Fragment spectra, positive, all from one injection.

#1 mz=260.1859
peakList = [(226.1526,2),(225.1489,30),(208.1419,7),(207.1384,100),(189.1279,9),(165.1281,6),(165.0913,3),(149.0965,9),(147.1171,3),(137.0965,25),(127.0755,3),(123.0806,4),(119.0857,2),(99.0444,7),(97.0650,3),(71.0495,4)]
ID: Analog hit: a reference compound | CC(C)(O)C1CC=C(CCO)C(O)C1 | [M+NH4]+ | delta +42.0106 | +C2H2O. (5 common, 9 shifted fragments) Likely C13H22O4, observed as [M+NH4]+. The link is tentative. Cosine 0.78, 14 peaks. Retention time: 3.0 min.
Peak assignments: m/z 97.0650 C6H9O+ | m/z 119.0857 C9H11+ | m/z 123.0806 C8H11O+ | m/z 137.0965 C9H13O+ | m/z 147.1171 C11H15+ | m/z 149.0965 C10H13O+ | m/z 165.0913 C10H13O2+ (C3H13NO2 lost) | m/z 165.1281 C11H17O+ (C2H9NO3 lost) | m/z 189.1279 C13H17O+ (H9NO3 lost) | m/z 207.1384 C13H19O2+ (2 H2O + NH3 lost) | m/z 225.1489 C13H21O3+ (H2O + NH3 lost)

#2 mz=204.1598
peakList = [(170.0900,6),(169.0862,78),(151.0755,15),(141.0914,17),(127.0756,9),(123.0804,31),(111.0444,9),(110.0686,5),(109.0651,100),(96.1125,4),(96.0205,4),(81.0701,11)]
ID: Composition C10H22NO3+; not identified further. Estimated probability 1.00. Retention time: 1.2 min.
Peak assignments: m/z 81.0701 C6H9+ | m/z 109.0651 C7H9O+ (C3H13NO2 lost) | m/z 111.0444 C6H7O2+ (C4H15NO lost) | m/z 123.0804 C8H11O+ (C2H11NO2 lost) | m/z 127.0756 C7H11O2+ (C3H11NO lost) | m/z 141.0914 C8H13O2+ (C2H9NO lost)

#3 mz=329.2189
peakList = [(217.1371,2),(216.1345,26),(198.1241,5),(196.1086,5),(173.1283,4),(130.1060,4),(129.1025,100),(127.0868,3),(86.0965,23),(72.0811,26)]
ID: C15H29N4O4+; most likely C15H28N4O4 as [M+H]+. No structure assigned. Estimated probability 0.99. Retention time: 1.8 min.
Peak assignments: m/z 72.0811 C4H10N+ | m/z 86.0965 C5H12N+ | m/z 129.1025 C6H13N2O+ | m/z 196.1086 C9H14N3O2+ | m/z 198.1241 C9H16N3O2+ | m/z 216.1345 C9H18N3O3+
Possible structures for C15H28N4O4 [M+H]+ (probability): 0.11 CCC(C)C(N)C(=O)NC(CO)C(=O)N1CCCC1C(=O)NC (in silico) | 0.89 other

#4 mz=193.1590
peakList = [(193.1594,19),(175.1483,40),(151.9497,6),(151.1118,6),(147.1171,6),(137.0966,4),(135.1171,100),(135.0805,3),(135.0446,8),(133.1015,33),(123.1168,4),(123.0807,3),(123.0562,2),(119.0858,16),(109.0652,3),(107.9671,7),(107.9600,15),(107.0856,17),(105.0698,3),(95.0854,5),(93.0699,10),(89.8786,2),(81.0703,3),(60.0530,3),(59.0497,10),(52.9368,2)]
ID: Composition C13H21O+; not identified further. Estimated probability 1.00. Retention time: 3.8 min.
Peak assignments: m/z 59.0497 C3H7O+ | m/z 93.0699 C7H9+ | m/z 95.0854 C7H11+ (C6H10O lost) | m/z 107.0856 C8H11+ (C5H10O lost) | m/z 119.0858 C9H11+ (C4H10O lost) | m/z 133.1015 C10H13+ (C3H8O lost) | m/z 135.1171 C10H15+ (C3H6O lost) | m/z 147.1171 C11H15+ (C2H6O lost) | m/z 151.1118 C10H15O+ (C3H6 lost) | m/z 175.1483 C13H19+ (H2O lost) | m/z 193.1594 precursor

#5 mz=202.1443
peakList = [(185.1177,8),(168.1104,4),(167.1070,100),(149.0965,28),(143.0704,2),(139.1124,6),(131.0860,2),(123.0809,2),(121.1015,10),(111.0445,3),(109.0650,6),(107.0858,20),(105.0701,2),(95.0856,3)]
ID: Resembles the [M+NH4]+ spectrum of gamma-Decalactone (CCCCCCC1CCC(=O)O1, m/z 188.1645); the precursor differs by +O -H2. (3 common, 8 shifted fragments) That gives C10H16O3 ([M+NH4]+). Treat the relationship as a lead only. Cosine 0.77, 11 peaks. Retention time: 2.7 min.
Peak assignments: m/z 95.0856 C7H11+ | m/z 107.0858 C8H11+ (C2H9NO3 lost) | m/z 109.0650 C7H9O+ (C3H11NO2 lost) | m/z 111.0445 C6H7O2+ (C4H13NO lost) | m/z 123.0809 C8H11O+ (C2H9NO2 lost) | m/z 149.0965 C10H13O+ (2 H2O + NH3 lost) | m/z 167.1070 C10H15O2+ (H2O + NH3 lost) | m/z 185.1177 C10H17O3+ (NH3 lost)

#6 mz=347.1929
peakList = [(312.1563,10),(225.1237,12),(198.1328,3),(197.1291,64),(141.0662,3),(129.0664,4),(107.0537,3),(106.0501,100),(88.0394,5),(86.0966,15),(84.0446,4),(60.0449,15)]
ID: C14H27N4O6+; most likely C14H23N3O6 as [M+NH4]+. No structure assigned. Estimated probability 0.97. Retention time: 1.5 min.
Peak assignments: m/z 60.0449 C2H6NO+ | m/z 84.0446 C4H6NO+ | m/z 86.0966 C5H12N+ | m/z 88.0394 C3H6NO2+ | m/z 106.0501 C3H8NO3+ | m/z 197.1291 C10H17N2O2+ | m/z 225.1237 C11H17N2O3+ | m/z 312.1563 C14H22N3O5+ (H2O + NH3 lost)
Possible structures (probability): 0.05 Gln-Ile-Ser, CCC(C)C(NC(=O)C(N)CCC(N)=O)C(=O)NC(CO)C(=O)O as [M+H]+ | 0.05 Gln-Leu-Ser, CC(C)CC(NC(=O)C(N)CCC(N)=O)C(=O)NC(CO)C(=O)O as [M+H]+ | 0.04 CC(C)CC(NC(=O)C1CCC(=O)N1)C(=O)NC(CO)C(=O)O as [M+NH4]+ (in silico) | 0.86 other

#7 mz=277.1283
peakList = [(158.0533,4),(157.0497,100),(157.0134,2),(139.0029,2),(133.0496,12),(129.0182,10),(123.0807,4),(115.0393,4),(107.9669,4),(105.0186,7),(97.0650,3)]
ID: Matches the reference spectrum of Triethyl citrate. Formula C12H20O7, ion [M+H]+, structure CCOC(=O)CC(O)(CC(=O)OCC)C(=O)OCC. Stereochemistry is not determined. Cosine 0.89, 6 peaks. Retention time: 3.7 min.
Peak assignments: m/z 105.0186 C3H5O4+ | m/z 115.0393 C5H7O3+ | m/z 129.0182 C5H5O4+ | m/z 133.0496 C5H9O4+ | m/z 157.0497 C7H9O4+

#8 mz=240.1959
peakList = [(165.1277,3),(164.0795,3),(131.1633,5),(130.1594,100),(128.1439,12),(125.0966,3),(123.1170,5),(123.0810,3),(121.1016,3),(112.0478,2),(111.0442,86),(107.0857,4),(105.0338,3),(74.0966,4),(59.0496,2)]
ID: C14H26NO2+; most likely C14H25NO2 as [M+H]+. No structure assigned. Estimated probability 0.91. Retention time: 4.5 min.
Peak assignments: m/z 74.0966 C4H12N+ | m/z 111.0442 C6H7O2+ | m/z 123.1170 C9H15+ | m/z 128.1439 C8H18N+ | m/z 130.1594 C8H20N+
Possible structures for C14H25NO2 [M+H]+ (probability): 0.45 [5-[(octylamino)methyl]furan-2-yl]methanol, CCCCCCCCNCc1ccc(CO)o1 | 0.24 [5-[(dibutylamino)methyl]furan-2-yl]methanol, CCCCN(CCCC)Cc1ccc(CO)o1 | 0.04 [5-[[bis(2-methylpropyl)amino]methyl]furan-2-yl]methanol, CC(C)CN(Cc1ccc(CO)o1)CC(C)C | 0.27 other

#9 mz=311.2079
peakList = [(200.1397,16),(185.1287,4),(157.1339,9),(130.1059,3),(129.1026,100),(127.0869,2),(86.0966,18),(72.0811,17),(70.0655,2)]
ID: Composition C15H27N4O3+; not identified further. Another ion of the same compound would help confirm this. Estimated probability 0.94. Retention time: 1.8 min.
Peak assignments: m/z 72.0811 C4H10N+ | m/z 86.0966 C5H12N+ | m/z 129.1026 C6H13N2O+ | m/z 157.1339 C8H17N2O+ | m/z 200.1397 C9H18N3O2+

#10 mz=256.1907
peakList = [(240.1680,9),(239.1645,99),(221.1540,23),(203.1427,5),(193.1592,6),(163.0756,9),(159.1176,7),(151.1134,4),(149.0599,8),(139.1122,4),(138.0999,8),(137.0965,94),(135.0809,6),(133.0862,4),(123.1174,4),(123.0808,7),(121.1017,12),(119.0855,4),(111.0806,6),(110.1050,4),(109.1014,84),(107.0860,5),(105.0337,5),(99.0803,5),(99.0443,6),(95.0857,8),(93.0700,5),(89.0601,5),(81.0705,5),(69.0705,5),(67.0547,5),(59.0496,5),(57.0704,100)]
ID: Composition C14H26NO3+; not identified further. Estimated probability 1.00. Retention time: 4.6 min.
Peak assignments: m/z 57.0704 C4H9+ | m/z 59.0496 C3H7O+ | m/z 67.0547 C5H7+ | m/z 69.0705 C5H9+ | m/z 81.0705 C6H9+ | m/z 93.0700 C7H9+ | m/z 95.0857 C7H11+ | m/z 99.0443 C5H7O2+ | m/z 99.0803 C6H11O+ | m/z 105.0337 C7H5O+ | m/z 107.0860 C8H11+ | m/z 109.1014 C8H13+ | m/z 111.0806 C7H11O+ | m/z 119.0855 C9H11+ | m/z 121.1017 C9H13+ | m/z 123.0808 C8H11O+ | m/z 135.0809 C9H11O+ | m/z 137.0965 C9H13O+ | m/z 139.1122 C9H15O+ | m/z 159.1176 C12H15+ (C2H11NO3 lost) | m/z 193.1592 C13H21O+ (CH5NO2 lost) | m/z 203.1427 C14H19O+ (2 H2O + NH3 lost) | m/z 221.1540 C14H21O2+ (H2O + NH3 lost) | m/z 239.1645 C14H23O3+ (NH3 lost)

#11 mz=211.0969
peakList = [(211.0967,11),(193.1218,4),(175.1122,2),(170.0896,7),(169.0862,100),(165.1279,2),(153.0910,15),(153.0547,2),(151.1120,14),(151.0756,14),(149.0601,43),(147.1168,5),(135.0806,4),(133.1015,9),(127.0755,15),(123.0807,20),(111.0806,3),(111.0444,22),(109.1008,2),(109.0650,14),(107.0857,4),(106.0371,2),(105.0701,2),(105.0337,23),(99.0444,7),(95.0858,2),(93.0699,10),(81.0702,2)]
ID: C11H15O4+; most likely C11H14O4 as [M+H]+. No structure assigned. Estimated probability 0.94. Retention time: 2.7 min.
Peak assignments: m/z 93.0699 C7H9+ | m/z 99.0444 C5H7O2+ | m/z 105.0337 C7H5O+ | m/z 107.0857 C8H11+ | m/z 109.0650 C7H9O+ | m/z 111.0444 C6H7O2+ | m/z 123.0807 C8H11O+ (C3H4O3 lost) | m/z 127.0755 C7H11O2+ (C4H4O2 lost) | m/z 133.1015 C10H13+ (CH2O4 lost) | m/z 149.0601 C9H9O2+ (C2H6O2 lost) | m/z 151.0756 C9H11O2+ (C2H4O2 lost) | m/z 153.0910 C9H13O2+ (C2H2O2 lost) | m/z 169.0862 C9H13O3+ (C2H2O lost) | m/z 211.0967 precursor

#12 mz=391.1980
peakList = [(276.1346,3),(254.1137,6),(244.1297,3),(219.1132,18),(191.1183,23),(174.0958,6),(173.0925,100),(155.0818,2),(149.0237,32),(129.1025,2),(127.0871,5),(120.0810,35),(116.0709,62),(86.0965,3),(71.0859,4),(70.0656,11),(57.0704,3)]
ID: C19H27N4O5+; most likely C19H26N4O5 as [M+H]+. No structure assigned. Class: Polypeptides. Estimated probability 1.00. Retention time: 2.0 min.
Peak assignments: m/z 70.0656 C4H8N+ | m/z 116.0709 C5H10NO2+ | m/z 120.0810 C8H10N+ | m/z 127.0871 C6H11N2O+ | m/z 149.0237 C8H5O3+ | m/z 173.0925 C7H13N2O3+ | m/z 191.1183 C11H15N2O+ | m/z 219.1132 C12H15N2O2+ | m/z 254.1137 C11H16N3O4+
Possible structures for C19H26N4O5 [M+H]+ (probability): 0.22 CC(NC(=O)C(N)Cc1ccccc1)C(=O)NCC(=O)N1CCCC1C(=O)O (in silico) | 0.78 other

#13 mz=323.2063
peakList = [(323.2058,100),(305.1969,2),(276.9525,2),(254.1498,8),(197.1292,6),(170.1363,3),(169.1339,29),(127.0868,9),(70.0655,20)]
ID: No confident match or formula. Retention time: 1.3 min.

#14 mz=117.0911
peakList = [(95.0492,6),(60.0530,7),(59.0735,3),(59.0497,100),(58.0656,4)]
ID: Composition C6H13O2+; not identified further. Estimated probability 1.00. Retention time: 4.0 min.
Peak assignments: m/z 59.0497 C3H7O+ (C3H6O lost)

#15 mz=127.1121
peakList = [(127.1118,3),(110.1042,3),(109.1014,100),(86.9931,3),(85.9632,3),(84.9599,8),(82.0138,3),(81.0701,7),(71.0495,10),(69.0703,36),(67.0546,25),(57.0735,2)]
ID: Composition C8H15O+; not identified further. Estimated probability 1.00. Retention time: 2.9 min.
Peak assignments: m/z 67.0546 C5H7+ (C3H8O lost) | m/z 69.0703 C5H9+ (C3H6O lost) | m/z 71.0495 C4H7O+ (C4H8 lost) | m/z 81.0701 C6H9+ (C2H6O lost) | m/z 109.1014 C8H13+ (H2O lost) | m/z 127.1118 precursor

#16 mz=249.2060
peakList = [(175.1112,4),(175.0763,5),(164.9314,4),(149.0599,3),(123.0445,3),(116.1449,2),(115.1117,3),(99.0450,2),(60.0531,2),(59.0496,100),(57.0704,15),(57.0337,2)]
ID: C13H29O4+; most likely C13H28O4 as [M+H]+. No structure assigned. Class: Organooxygen compounds. Estimated probability 0.97. Retention time: 4.3 min.
Peak assignments: m/z 57.0704 C4H9+ | m/z 59.0496 C3H7O+
Possible structures for C13H28O4 [M+H]+ (probability): 0.11 Tri(propylene glycol) butyl ether, CCCCOCC(C)OCC(C)OCC(C)O | 0.04 2-[2-(2-butoxypropoxy)propoxy]propan-1-ol, CCCCOC(C)COC(C)COC(C)CO | 0.03 3-[3-(3-butoxypropoxy)propoxy]propan-1-ol, CCCCOCCCOCCCOCCCO | 0.82 other

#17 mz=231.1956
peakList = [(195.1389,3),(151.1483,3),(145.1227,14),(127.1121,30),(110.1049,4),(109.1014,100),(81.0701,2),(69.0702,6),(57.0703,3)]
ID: C13H27O3+; most likely C13H26O3 as [M+H]+. No structure assigned. Class: Fatty Acyls. Estimated probability 0.99. Retention time: 4.2 min.
Peak assignments: m/z 69.0702 C5H9+ | m/z 109.1014 C8H13+ | m/z 127.1121 C8H15O+ | m/z 145.1227 C8H17O2+ (C5H10O lost)

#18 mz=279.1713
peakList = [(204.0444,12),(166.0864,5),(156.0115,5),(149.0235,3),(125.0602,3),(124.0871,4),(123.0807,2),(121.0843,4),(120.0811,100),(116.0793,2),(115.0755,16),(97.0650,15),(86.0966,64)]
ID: C15H23N2O3+; most likely C15H22N2O3 as [M+H]+. No structure assigned. Class: Carboxylic acids and derivatives. Estimated probability 0.95. Retention time: 2.6 min.
Peak assignments: m/z 86.0966 C5H12N+ | m/z 97.0650 C6H9O+ | m/z 115.0755 C6H11O2+ | m/z 120.0811 C8H10N+ | m/z 166.0864 C9H12NO2+

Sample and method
Species: Homo sapiens
Instrument: Q Exactive
Preparation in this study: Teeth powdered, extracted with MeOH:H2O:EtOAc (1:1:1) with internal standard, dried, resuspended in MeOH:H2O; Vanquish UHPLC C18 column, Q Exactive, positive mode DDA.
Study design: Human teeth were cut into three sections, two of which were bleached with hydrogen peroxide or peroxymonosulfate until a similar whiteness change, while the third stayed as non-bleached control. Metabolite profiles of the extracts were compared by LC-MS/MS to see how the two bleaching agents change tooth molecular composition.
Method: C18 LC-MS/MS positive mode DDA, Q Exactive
Treatment: no bleaching (control)
Material: tooth crown (enamel and dentin)
Project: phase 3 300 human teeth samples
